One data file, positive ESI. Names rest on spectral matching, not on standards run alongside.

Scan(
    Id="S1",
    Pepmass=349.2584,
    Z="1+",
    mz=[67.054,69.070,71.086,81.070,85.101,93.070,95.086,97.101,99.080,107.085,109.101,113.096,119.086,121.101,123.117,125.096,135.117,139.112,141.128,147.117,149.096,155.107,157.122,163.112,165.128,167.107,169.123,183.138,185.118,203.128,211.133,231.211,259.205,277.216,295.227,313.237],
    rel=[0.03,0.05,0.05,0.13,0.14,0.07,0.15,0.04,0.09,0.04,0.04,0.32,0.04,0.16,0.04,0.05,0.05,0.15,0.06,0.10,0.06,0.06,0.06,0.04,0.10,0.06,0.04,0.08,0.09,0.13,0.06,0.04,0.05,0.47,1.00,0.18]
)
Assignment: Ion C18H37O6+, likely [M+H]+ of C18H36O6; structure open. Estimated probability 0.97. Elutes at 901 s.
Possible structures for C18H36O6 [M+H]+ (probability): 0.34 9,10,12,13-Tetrahydroxyoctadecanoic acid, CCCCCC(O)C(O)CC(O)C(O)CCCCCCCC(=O)O; 0.06 Tetrasclerol E, CCCC(O)C(O)CCC(O)C(O)CCCCCCCCC(=O)O; 0.60 none of these
Peak assignments: m/z 69.070 C5H9+; m/z 71.086 C5H11+; m/z 81.070 C6H9+; m/z 85.101 C6H13+; m/z 93.070 C7H9+; m/z 95.086 C7H11+; m/z 97.101 C7H13+; m/z 99.080 C6H11O+; m/z 107.085 C8H11+; m/z 113.096 C7H13O+; m/z 119.086 C9H11+; m/z 121.101 C9H13+; m/z 123.117 C9H15+; m/z 125.096 C8H13O+; m/z 135.117 C10H15+; m/z 139.112 C9H15O+; m/z 141.128 C9H17O+; m/z 147.117 C11H15+; m/z 149.096 C10H13O+; m/z 155.107 C9H15O2+; m/z 157.122 C9H17O2+; m/z 165.128 C11H17O+; m/z 167.107 C10H15O2+; m/z 183.138 C11H19O2+; m/z 185.118 C10H17O3+; m/z 203.128 C10H19O4+; m/z 259.205 C18H27O+ loss of H10O5; m/z 277.216 C18H29O2+ loss of H8O4; m/z 295.227 C18H31O3+ loss of 3 H2O; m/z 313.237 C18H33O4+ loss of 2 H2O

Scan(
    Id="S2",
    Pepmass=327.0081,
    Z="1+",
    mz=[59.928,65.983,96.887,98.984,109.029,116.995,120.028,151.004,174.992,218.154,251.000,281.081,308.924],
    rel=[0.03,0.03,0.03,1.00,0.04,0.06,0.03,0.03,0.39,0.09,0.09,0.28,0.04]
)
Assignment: Ion formula C9H19Cl3O4P+; adduct and structure open. Likely class: Organic phosphoric acids and derivatives. Estimated probability 0.91. Elutes at 909 s.
Possible structures for C9H18Cl3O4P [M+H]+ (probability): 0.25 Tris(1-chloro-2-propyl)phosphate, CC(CCl)OP(=O)(OC(C)CCl)OC(C)CCl; 0.23 Tris(2-chloropropyl) phosphate, CC(Cl)COP(=O)(OCC(C)Cl)OCC(C)Cl; 0.52 none of these

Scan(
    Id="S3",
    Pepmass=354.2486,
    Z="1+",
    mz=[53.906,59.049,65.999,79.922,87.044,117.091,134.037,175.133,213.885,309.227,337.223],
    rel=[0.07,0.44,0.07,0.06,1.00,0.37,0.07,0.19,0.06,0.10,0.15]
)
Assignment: Ion C16H36NO7+, likely [M+NH4]+ of C16H32O7; structure open. Estimated probability 0.96. Elutes at 913 s.
Possible structures for C16H32O7 [M+NH4]+ (probability): 0.11 CC(O)COC(C)COC(C)COC(C)COC(C)COC=O (in silico); 0.05 CC(COC(C)COC(C)COC(C)COC(C)CO)OC=O (in silico); 0.84 none of these
Peak assignments: m/z 59.049 C3H7O+; m/z 87.044 C4H7O2+; m/z 117.091 C6H13O2+; m/z 175.133 C9H19O3+; m/z 309.227 C15H33O6+ loss of CH3NO; m/z 337.223 C16H33O7+ loss of NH3

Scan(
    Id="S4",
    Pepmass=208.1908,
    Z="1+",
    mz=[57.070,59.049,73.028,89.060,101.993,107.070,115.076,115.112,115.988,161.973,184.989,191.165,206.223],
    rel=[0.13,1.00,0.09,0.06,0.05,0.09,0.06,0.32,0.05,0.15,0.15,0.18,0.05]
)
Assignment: Ion C10H26NO3+, likely [M+NH4]+ of C10H22O3; structure open. Likely class: Organooxygen compounds. Estimated probability 0.99. Elutes at 926 s.
Possible structures for C10H22O3 [M+NH4]+ (probability): 0.12 1-(1-butoxypropan-2-yloxy)propan-2-ol, CCCCOCC(C)OCC(C)O; 0.88 none of these
Peak assignments: m/z 57.070 C4H9+; m/z 59.049 C3H7O+; m/z 73.028 C3H5O2+; m/z 89.060 C4H9O2+; m/z 107.070 C4H11O3+; m/z 115.112 C7H15O+ loss of C3H11NO2; m/z 191.165 C10H23O3+ loss of NH3

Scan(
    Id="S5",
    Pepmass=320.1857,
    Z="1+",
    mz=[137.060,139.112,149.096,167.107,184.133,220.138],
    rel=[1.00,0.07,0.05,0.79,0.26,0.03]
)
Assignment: Ion C18H26NO4+, likely [M+H]+ of C18H25NO4; structure open. Likely class: Phenols. Estimated probability 0.94. Elutes at 927 s.
Peak assignments: m/z 137.060 C8H9O2+; m/z 139.112 C9H15O+; m/z 149.096 C10H13O+; m/z 167.107 C10H15O2+; m/z 184.133 C10H18NO2+

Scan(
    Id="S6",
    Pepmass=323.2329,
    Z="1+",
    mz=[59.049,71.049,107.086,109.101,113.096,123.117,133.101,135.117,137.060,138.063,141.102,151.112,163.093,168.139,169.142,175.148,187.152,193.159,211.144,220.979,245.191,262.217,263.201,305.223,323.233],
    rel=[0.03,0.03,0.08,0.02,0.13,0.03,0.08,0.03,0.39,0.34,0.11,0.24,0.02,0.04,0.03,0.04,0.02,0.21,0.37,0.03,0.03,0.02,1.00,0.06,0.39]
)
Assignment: Ion C18H31N2O3+, likely [M+H]+ of C18H30N2O3; structure open. Estimated probability 0.81. Elutes at 931 s.
Peak assignments: m/z 107.086 C8H11+; m/z 113.096 C7H13O+; m/z 133.101 C10H13+; m/z 137.060 C8H9O2+; m/z 141.102 C7H13N2O+; m/z 151.112 C10H15O+; m/z 168.139 C10H18NO+; m/z 193.159 C13H21O+; m/z 211.144 C11H19N2O2+; m/z 263.201 C17H27O2+ loss of CH4N2O; m/z 305.223 C18H29N2O2+ loss of H2O; m/z 323.233 C18H31N2O3+ precursor

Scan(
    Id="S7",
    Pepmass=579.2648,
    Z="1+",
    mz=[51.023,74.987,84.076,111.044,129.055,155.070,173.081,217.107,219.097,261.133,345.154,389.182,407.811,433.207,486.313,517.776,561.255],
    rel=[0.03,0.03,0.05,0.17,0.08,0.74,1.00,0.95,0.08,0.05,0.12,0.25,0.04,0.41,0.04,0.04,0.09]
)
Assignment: Tentative composition C26H43O14+. Estimated probability 0.72. Elutes at 937 s.
Possible structures for C26H42O14 [M+H]+ (probability): 0.18 O=C(O)CCCCC(=O)OCCOCCOC(=O)CCCCC(=O)OCCOCCOC(=O)CCCCC(=O)O (in silico); 0.82 none of these
Peak assignments: m/z 111.044 C6H7O2+; m/z 129.055 C6H9O3+; m/z 155.070 C8H11O3+; m/z 173.081 C8H13O4+; m/z 217.107 C10H17O5+; m/z 261.133 C12H21O6+; m/z 345.154 C16H25O8+; m/z 389.182 C18H29O9+; m/z 433.207 C20H33O10+; m/z 561.255 C26H41O13+ loss of H2O

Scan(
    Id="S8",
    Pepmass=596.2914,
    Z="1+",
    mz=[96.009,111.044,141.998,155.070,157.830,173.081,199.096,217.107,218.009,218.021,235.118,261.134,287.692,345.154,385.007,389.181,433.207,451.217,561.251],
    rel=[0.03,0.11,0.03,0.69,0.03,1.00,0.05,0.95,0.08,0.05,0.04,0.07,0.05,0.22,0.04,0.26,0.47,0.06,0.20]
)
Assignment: Ion C26H46NO14+, likely [M+NH4]+ of C26H42O14; structure open. Estimated probability 0.90. Elutes at 938 s.
Possible structures for C26H42O14 [M+NH4]+ (probability): 0.19 O=C(O)CCCCC(=O)OCCOCCOC(=O)CCCCC(=O)OCCOCCOC(=O)CCCCC(=O)O (in silico); 0.81 none of these
Peak assignments: m/z 111.044 C6H7O2+; m/z 155.070 C8H11O3+; m/z 173.081 C8H13O4+; m/z 199.096 C10H15O4+; m/z 217.107 C10H17O5+; m/z 235.118 C10H19O6+; m/z 261.134 C12H21O6+; m/z 345.154 C16H25O8+; m/z 389.181 C18H29O9+; m/z 433.207 C20H33O10+; m/z 451.217 C20H35O11+

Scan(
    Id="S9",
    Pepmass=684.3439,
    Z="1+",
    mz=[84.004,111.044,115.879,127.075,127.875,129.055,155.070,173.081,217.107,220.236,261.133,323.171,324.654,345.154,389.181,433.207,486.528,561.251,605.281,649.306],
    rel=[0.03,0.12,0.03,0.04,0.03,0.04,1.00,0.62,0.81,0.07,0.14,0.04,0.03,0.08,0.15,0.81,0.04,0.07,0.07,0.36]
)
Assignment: Ion C30H54NO16+, likely [M+NH4]+ of C30H50O16; structure open. Likely class: Carboxylic acids and derivatives. Estimated probability 0.94. Elutes at 949 s.
Peak assignments: m/z 111.044 C6H7O2+; m/z 155.070 C8H11O3+; m/z 173.081 C8H13O4+; m/z 217.107 C10H17O5+; m/z 261.133 C12H21O6+; m/z 345.154 C16H25O8+; m/z 389.181 C18H29O9+; m/z 433.207 C20H33O10+; m/z 605.281 C28H45O14+ loss of C2H9NO2; m/z 649.306 C30H49O15+ loss of H2O + NH3

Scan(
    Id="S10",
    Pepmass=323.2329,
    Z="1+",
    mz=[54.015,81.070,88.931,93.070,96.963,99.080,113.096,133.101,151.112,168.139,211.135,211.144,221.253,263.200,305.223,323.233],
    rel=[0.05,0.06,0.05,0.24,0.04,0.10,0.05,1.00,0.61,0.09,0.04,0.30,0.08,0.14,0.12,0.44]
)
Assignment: Ion formula C18H31N2O3+; adduct and structure open. Estimated probability 0.94. Elutes at 965 s.
Peak assignments: m/z 81.070 C6H9+; m/z 93.070 C7H9+; m/z 99.080 C6H11O+; m/z 113.096 C7H13O+; m/z 133.101 C10H13+; m/z 151.112 C10H15O+; m/z 168.139 C10H18NO+; m/z 211.144 C11H19N2O2+; m/z 263.200 C17H27O2+ loss of CH4N2O; m/z 305.223 C18H29N2O2+ loss of H2O; m/z 323.233 C18H31N2O3+ precursor

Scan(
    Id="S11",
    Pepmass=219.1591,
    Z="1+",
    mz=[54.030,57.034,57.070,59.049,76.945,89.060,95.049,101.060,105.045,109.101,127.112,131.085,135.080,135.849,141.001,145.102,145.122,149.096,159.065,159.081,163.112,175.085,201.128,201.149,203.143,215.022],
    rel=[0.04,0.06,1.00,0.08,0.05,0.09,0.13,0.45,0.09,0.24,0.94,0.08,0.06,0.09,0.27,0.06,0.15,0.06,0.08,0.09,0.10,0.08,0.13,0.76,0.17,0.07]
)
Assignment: [M+H]+ of C11H22O4. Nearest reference: MG 8:0; the fit is partial. Branching and the place of the chain on the backbone are not determined. (monoacylglycerol). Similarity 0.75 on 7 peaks. Elutes at 978 s.
Peak assignments: m/z 57.034 C3H5O+; m/z 57.070 C4H9+; m/z 59.049 C3H7O+; m/z 89.060 C4H9O2+; m/z 109.101 C8H13+; m/z 127.112 C8H15O+ loss of C3H8O3; m/z 145.122 C8H17O2+ loss of C3H6O2; m/z 201.149 C11H21O3+ loss of H2O

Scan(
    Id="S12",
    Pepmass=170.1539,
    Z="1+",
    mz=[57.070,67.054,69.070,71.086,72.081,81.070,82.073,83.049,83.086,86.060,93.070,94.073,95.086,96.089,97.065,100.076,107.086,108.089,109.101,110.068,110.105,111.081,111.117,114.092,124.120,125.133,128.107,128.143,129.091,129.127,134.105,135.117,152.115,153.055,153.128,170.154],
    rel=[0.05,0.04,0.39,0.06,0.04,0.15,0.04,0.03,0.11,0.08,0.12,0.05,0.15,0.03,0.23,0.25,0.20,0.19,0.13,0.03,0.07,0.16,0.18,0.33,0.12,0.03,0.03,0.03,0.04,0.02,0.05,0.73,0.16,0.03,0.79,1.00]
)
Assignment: Ion formula C10H20NO+; adduct and structure open. Estimated probability 1.00. Elutes at 998 s.
Peak assignments: m/z 57.070 C4H9+; m/z 67.054 C5H7+; m/z 69.070 C5H9+; m/z 71.086 C5H11+ loss of C5H9NO; m/z 72.081 C4H10N+ loss of C6H10O; m/z 81.070 C6H9+ loss of C4H11NO; m/z 83.086 C6H11+ loss of C4H9NO; m/z 86.060 C4H8NO+ loss of C6H12; m/z 93.070 C7H9+ loss of C3H11NO; m/z 95.086 C7H11+ loss of C3H9NO; m/z 97.065 C6H9O+ loss of C4H11N; m/z 100.076 C5H10NO+ loss of C5H10; m/z 107.086 C8H11+ loss of C2H9NO; m/z 109.101 C8H13+ loss of C2H7NO; m/z 111.081 C7H11O+ loss of C3H9N; m/z 111.117 C8H15+ loss of C2H5NO; m/z 114.092 C6H12NO+ loss of C4H8; m/z 135.117 C10H15+ loss of H2O + NH3; m/z 153.128 C10H17O+ loss of NH3; m/z 170.154 C10H20NO+ precursor

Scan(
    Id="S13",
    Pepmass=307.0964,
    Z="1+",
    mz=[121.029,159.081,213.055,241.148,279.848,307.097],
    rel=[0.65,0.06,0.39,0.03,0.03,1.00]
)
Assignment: Ion formula C19H15O4+; adduct and structure open. Estimated probability 0.99. Elutes at 1021 s.
Peak assignments: m/z 121.029 C7H5O2+; m/z 159.081 C11H11O+; m/z 213.055 C13H9O3+ loss of C6H6O; m/z 307.097 C19H15O4+ precursor

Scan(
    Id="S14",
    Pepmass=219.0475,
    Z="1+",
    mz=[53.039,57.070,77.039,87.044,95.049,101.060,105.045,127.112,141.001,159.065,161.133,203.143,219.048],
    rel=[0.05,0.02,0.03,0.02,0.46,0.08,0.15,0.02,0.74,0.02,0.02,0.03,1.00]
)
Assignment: Ion formula C12H11O2S+; adduct and structure open. Likely class: Benzene and substituted derivatives. Estimated probability 1.00. Elutes at 1048 s.
Peak assignments: m/z 53.039 C4H5+; m/z 77.039 C6H5+; m/z 95.049 C6H7O+; m/z 141.001 C6H5O2S+ loss of C6H6; m/z 219.048 C12H11O2S+ precursor

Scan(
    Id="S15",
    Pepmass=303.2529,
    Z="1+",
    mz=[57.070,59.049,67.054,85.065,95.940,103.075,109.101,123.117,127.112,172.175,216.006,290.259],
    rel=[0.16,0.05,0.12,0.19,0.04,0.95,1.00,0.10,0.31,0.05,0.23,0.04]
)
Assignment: Tentative composition C17H35O4+. Estimated probability 0.76. Elutes at 1051 s.
Peak assignments: m/z 57.070 C4H9+; m/z 59.049 C3H7O+; m/z 67.054 C5H7+; m/z 85.065 C5H9O+; m/z 103.075 C5H11O2+; m/z 109.101 C8H13+; m/z 123.117 C9H15+; m/z 127.112 C8H15O+

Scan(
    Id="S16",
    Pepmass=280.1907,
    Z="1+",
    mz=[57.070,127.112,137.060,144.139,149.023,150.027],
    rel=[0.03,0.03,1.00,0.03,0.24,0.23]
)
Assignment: Ion formula C16H26NO3+; adduct and structure open. Likely class: Phenols. Estimated probability 1.00. Elutes at 1058 s.
Peak assignments: m/z 137.060 C8H9O2+; m/z 149.023 C8H5O3+

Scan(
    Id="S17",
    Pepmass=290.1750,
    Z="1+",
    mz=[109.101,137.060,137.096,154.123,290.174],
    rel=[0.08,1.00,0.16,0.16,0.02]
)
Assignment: Ion formula C17H24NO3+; adduct and structure open. Likely class: Phenols. Estimated probability 1.00. Elutes at 1067 s.
Peak assignments: m/z 109.101 C8H13+; m/z 137.060 C8H9O2+; m/z 137.096 C9H13O+; m/z 154.123 C9H16NO+; m/z 290.174 C17H24NO3+ precursor

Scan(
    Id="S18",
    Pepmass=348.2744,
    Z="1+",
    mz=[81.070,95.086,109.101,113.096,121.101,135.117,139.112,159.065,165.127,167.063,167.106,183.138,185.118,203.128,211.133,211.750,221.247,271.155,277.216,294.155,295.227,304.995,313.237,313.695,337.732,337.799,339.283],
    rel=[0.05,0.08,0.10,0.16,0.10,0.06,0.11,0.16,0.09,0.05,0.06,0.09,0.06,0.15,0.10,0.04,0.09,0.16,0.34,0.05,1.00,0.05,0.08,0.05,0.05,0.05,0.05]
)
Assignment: Ion C18H38NO5+, likely [M+NH4]+ of C18H34O5; structure open. Likely class: Fatty Acyls. Estimated probability 0.95. Elutes at 1071 s.
Peak assignments: m/z 81.070 C6H9+; m/z 95.086 C7H11+; m/z 109.101 C8H13+; m/z 113.096 C7H13O+; m/z 121.101 C9H13+; m/z 135.117 C10H15+; m/z 139.112 C9H15O+; m/z 159.065 C7H11O4+; m/z 165.127 C11H17O+; m/z 167.106 C10H15O2+; m/z 183.138 C11H19O2+; m/z 185.118 C10H17O3+; m/z 203.128 C10H19O4+; m/z 277.216 C18H29O2+ loss of H9NO3; m/z 295.227 C18H31O3+ loss of 2 H2O + NH3; m/z 313.237 C18H33O4+ loss of H2O + NH3

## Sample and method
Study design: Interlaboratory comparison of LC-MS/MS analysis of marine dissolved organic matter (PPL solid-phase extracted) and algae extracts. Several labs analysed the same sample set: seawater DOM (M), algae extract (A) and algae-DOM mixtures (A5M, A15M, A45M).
Sample metadata: run type: pooled QC; method: laboratory 24
Dataset: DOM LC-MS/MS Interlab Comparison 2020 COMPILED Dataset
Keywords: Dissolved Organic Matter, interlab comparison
